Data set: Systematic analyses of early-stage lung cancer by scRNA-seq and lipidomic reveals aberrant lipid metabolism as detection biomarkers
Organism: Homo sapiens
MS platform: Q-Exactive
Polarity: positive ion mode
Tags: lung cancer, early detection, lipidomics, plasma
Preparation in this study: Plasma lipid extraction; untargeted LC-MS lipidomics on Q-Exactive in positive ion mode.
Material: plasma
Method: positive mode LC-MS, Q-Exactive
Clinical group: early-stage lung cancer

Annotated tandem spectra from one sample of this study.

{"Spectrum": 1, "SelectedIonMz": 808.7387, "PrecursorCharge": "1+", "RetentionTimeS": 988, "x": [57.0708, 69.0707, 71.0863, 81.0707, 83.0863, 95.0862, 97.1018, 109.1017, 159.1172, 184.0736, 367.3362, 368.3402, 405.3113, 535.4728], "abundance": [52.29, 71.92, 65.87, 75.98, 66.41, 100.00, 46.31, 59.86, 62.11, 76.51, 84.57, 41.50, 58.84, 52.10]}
Level 4: C50H98NO6+.
Peak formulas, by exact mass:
m/z 535.4728 C34H63O4+
m/z 367.3362 C27H43+
m/z 184.0736 C9H12O4+•
m/z 159.1172 C12H15+
m/z 109.1017 C8H13+
m/z 97.1018 C7H13+
m/z 95.0862 C7H11+
m/z 83.0863 C6H11+
m/z 81.0707 C6H9+
m/z 71.0863 C5H11+
m/z 69.0707 C5H9+
m/z 57.0708 C4H9+

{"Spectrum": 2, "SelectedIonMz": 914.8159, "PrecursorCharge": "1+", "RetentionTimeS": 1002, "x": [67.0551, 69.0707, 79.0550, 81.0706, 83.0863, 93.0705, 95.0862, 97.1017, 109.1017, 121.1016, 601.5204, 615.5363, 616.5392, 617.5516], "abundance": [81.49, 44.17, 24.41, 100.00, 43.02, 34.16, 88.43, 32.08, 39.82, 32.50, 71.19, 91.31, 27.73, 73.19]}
Lipid: TG 55:4 (C58H104O6, [M+NH4]+).
Peak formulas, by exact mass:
m/z 617.5516 C40H73O4+
m/z 615.5363 C40H71O4+
m/z 601.5204 C39H69O4+
m/z 121.1016 C9H13+
m/z 109.1017 C8H13+
m/z 97.1017 C7H13+
m/z 95.0862 C7H11+
m/z 93.0705 C7H9+
m/z 83.0863 C6H11+
m/z 81.0706 C6H9+
m/z 79.0550 C6H7+
m/z 69.0707 C5H9+
m/z 67.0551 C5H7+

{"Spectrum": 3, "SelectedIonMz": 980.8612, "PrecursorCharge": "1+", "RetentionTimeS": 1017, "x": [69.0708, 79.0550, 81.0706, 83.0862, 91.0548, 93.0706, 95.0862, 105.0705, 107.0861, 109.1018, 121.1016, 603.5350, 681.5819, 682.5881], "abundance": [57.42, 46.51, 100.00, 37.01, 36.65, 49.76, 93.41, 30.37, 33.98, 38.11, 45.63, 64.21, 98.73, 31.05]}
triacylglycerol; TG 60:6; C63H110O6; [M+NH4]+.
Peak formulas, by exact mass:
m/z 681.5819 C45H77O4+
m/z 603.5350 C39H71O4+
m/z 121.1016 C9H13+
m/z 109.1018 C8H13+
m/z 107.0861 C8H11+
m/z 105.0705 C8H9+
m/z 95.0862 C7H11+
m/z 93.0706 C7H9+
m/z 91.0548 C7H7+
m/z 83.0862 C6H11+
m/z 81.0706 C6H9+
m/z 79.0550 C6H7+
m/z 69.0708 C5H9+

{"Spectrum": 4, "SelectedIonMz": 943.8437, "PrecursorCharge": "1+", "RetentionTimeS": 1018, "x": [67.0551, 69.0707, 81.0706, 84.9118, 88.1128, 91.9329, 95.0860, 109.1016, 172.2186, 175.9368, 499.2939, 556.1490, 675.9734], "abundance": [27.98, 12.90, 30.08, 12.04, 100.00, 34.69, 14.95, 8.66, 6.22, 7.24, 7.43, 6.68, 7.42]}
The ion is C59H111N2O6+. Another ion of the same compound would help confirm this. Confidence 0.94.
Peak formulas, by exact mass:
m/z 109.1016 C8H13+
m/z 95.0860 C7H11+
m/z 88.1128 C5H14N+
m/z 81.0706 C6H9+
m/z 69.0707 C5H9+
m/z 67.0551 C5H7+

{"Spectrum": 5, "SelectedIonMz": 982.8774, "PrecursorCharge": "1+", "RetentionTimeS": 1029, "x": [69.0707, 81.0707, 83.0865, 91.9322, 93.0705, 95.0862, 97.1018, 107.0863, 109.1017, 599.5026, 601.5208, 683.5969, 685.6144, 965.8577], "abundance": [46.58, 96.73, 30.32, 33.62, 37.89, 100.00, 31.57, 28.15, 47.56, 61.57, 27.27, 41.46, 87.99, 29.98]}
triacylglycerol; TG 60:5; C63H112O6; [M+NH4]+.
Peak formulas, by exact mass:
m/z 965.8577 C63H113O6+ (NH3 lost)
m/z 685.6144 C45H81O4+
m/z 683.5969 C45H79O4+
m/z 601.5208 C39H69O4+
m/z 599.5026 C39H67O4+
m/z 109.1017 C8H13+
m/z 107.0863 C8H11+
m/z 97.1018 C7H13+
m/z 95.0862 C7H11+
m/z 93.0705 C7H9+
m/z 83.0865 C6H11+
m/z 81.0707 C6H9+
m/z 69.0707 C5H9+
